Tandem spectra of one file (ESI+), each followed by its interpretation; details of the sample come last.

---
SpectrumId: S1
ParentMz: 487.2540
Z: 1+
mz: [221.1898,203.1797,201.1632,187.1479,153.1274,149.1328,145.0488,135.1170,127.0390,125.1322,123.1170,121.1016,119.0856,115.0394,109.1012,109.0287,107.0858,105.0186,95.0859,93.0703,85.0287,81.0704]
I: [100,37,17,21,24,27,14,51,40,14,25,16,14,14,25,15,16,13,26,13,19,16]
label: ["C15H25O+","C15H23+","C15H21+","C14H19+","C10H17O+","C11H17+","C6H9O4+","C10H15+","C6H7O3+","C9H17+","C9H15+","C9H13+","C9H11+","C5H7O3+","C8H13+","C6H5O2+","C8H11+","C3H5O4+","C7H11+","C7H9+","C4H5O2+","C6H9+"]
Call: The ion is C24H39O10+. Estimated probability 0.94. Retention time: 5.6 min.

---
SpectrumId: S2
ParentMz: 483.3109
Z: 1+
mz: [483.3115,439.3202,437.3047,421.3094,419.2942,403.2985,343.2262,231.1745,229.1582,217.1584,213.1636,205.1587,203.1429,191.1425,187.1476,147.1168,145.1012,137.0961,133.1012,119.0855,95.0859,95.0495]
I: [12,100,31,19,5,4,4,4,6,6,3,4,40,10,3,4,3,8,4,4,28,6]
label: ["C30H43O5+ (precursor)","C29H43O3+ (CO2 lost)","C29H41O3+ (CH2O2 lost)","C29H41O2+ (CH2O3 lost)","C29H39O2+ (CH2O2 + H2O lost)",null,null,null,"C16H21O+","C15H21O+",null,null,"C14H19O+","C13H19O+",null,"C11H15+",null,"C9H13O+",null,null,"C7H11+","C6H7O+"]
Call: Best ion formula, uncertain: C30H43O5+. Estimated probability 0.82. Retention time: 5.6 min.

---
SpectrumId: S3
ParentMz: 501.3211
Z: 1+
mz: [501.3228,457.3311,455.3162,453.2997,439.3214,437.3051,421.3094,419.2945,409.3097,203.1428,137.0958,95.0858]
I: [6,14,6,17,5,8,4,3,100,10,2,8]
label: ["C30H45O6+ (precursor)","C29H45O4+ (CO2 lost)","C29H43O4+ (CH2O2 lost)","C29H41O4+ (CH4O2 lost)","C29H43O3+ (CH2O3 lost)","C29H41O3+ (CH2O2 + H2O lost)",null,null,"C28H41O2+ (C2H4O4 lost)","C14H19O+",null,"C7H11+"]
Call: The ion is C30H45O6+. Estimated probability 1.00. Retention time: 5.6 min.

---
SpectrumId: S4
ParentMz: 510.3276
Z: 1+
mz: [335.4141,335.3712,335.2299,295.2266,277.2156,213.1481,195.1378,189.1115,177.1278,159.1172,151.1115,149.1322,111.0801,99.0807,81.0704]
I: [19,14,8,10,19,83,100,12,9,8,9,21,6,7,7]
label: [null,null,null,null,"C18H29O2+","C12H21O3+","C12H19O2+","C9H17O4+","C12H17O+","C12H15+","C10H15O+","C11H17+","C7H11O+","C6H11O+","C6H9+"]
Call: Likely formula C24H44O10 ([M+NH4]+, ion C24H48NO10+). Likely class: Fatty Acyls. Estimated probability 0.97. Retention time: 5.7 min.

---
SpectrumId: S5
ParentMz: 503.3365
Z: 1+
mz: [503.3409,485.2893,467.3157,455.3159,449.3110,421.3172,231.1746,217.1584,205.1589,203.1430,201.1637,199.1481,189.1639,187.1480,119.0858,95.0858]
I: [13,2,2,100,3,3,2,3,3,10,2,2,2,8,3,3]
label: ["C30H47O6+ (precursor)",null,null,"C29H43O4+ (CH4O2 lost)",null,null,null,null,null,"C14H19O+",null,null,null,"C14H19+",null,null]
Call: The ion is C30H47O6+. Estimated probability 1.00. Retention time: 5.9 min.

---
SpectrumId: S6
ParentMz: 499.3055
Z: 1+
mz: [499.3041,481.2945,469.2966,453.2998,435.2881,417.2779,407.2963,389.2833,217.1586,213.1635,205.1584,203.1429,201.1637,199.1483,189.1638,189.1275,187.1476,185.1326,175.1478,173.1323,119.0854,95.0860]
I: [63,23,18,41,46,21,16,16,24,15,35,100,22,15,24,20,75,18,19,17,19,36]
label: ["C30H43O6+ (precursor)","C30H41O5+ (H2O lost)","C29H41O5+ (CH2O lost)","C29H41O4+ (CH2O2 lost)","C29H39O3+ (CH2O2 + H2O lost)","C29H37O2+ (CH6O4 lost)","C28H39O2+ (C2H4O4 lost)","C28H37O+","C15H21O+","C16H21+","C14H21O+","C14H19O+","C15H21+","C15H19+","C14H21+","C13H17O+","C14H19+","C14H17+","C13H19+","C13H17+","C9H11+","C7H11+"]
Call: The ion is C30H43O6+. Estimated probability 1.00. Retention time: 6.1 min.

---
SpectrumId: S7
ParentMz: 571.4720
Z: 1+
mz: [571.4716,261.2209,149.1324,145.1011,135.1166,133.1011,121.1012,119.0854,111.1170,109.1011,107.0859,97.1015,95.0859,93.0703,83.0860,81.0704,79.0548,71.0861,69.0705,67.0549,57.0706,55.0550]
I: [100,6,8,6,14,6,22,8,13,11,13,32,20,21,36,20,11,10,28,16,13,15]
label: ["C37H63O4+ (precursor)","C18H29O+","C11H17+","C11H13+","C10H15+","C10H13+","C9H13+","C9H11+","C8H15+","C8H13+","C8H11+","C7H13+","C7H11+","C7H9+","C6H11+","C6H9+","C6H7+","C5H11+","C5H9+","C5H7+","C4H9+","C4H7+"]
Call: The ion is C37H63O4+. Likely class: Glycerolipids. Estimated probability 0.99. Retention time: 6.7 min.

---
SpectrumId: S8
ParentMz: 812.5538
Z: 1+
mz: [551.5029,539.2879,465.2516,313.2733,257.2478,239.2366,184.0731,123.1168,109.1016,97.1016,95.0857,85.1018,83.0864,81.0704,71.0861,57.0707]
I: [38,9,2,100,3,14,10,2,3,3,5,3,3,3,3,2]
label: ["C35H67O4+","C25H47O10S+",null,"C19H37O3+",null,"C16H31O+",null,null,null,null,"C7H11+",null,null,null,null,null]
Call: Level 3: SQDG 16:0_16:0 | C41H78O12S | [M+NH4]+. Retention time: 7.3 min.

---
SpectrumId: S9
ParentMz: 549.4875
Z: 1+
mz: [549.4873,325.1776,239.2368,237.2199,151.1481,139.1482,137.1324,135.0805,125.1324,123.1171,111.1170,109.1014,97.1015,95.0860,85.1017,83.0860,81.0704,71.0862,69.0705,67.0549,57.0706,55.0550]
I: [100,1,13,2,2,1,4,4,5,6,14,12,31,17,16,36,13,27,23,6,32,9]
label: ["C35H65O4+ (precursor)",null,"C16H31O+","C16H29O+","C11H19+",null,"C10H17+","C9H11O+","C9H17+","C9H15+","C8H15+","C8H13+","C7H13+","C7H11+","C6H13+","C6H11+","C6H9+","C5H11+","C5H9+","C5H7+","C4H9+","C4H7+"]
Call: The ion is C35H65O4+. Estimated probability 0.97. Retention time: 7.5 min.

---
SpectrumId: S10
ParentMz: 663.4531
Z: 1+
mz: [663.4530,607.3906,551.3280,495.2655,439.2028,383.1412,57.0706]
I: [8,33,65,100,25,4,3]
label: ["C42H64O4P+ (precursor)","C38H56O4P+ (C4H8 lost)","C34H48O4P+","C30H40O4P+","C26H32O4P+","C22H24O4P+",null]
Call: Level 2: Tris(2,4-di-tert-butylphenyl)phosphate | C42H63O4P | [M+H]+ | CC(C)(C)c1ccc(OP(=O)(Oc2ccc(C(C)(C)C)cc2C(C)(C)C)Oc2ccc(C(C)(C)C)cc2C(C)(C)C)c(C(C)(C)C)c1. Retention time: 8.0 min.

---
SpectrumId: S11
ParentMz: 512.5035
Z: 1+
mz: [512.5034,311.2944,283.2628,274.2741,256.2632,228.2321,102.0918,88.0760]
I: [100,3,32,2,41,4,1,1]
label: ["C32H66NO3+ (precursor)","C20H39O2+","C18H35O2+","C16H36NO2+","C16H34NO+","C14H30NO+",null,null]
Call: The ion is C32H66NO3+. Estimated probability 0.99. Retention time: 8.2 min.

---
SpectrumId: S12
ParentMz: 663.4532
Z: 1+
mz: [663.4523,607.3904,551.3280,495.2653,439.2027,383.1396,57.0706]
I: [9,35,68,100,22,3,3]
label: ["C42H64O4P+ (precursor)","C38H56O4P+ (C4H8 lost)","C34H48O4P+","C30H40O4P+","C26H32O4P+","C22H24O4P+",null]
Call: Tris(2,4-di-tert-butylphenyl)phosphate, C42H63O4P, [M+H]+, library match (level 2). SMILES c1(C(C)(C)C)cc(C(C)(C)C)ccc1OP(=O)(Oc1ccc(C(C)(C)C)cc1C(C)(C)C)Oc1ccc(C(C)(C)C)cc1C(C)(C)C. Retention time: 8.5 min.

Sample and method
Organism or sample type: Platycodon grandiflorus
MS platform: Orbitrap Fusion
Study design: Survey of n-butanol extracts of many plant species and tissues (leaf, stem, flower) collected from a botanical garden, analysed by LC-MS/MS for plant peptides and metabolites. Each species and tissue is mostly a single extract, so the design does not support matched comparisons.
Material: stem
Setting: botanical garden, adult live plants
Data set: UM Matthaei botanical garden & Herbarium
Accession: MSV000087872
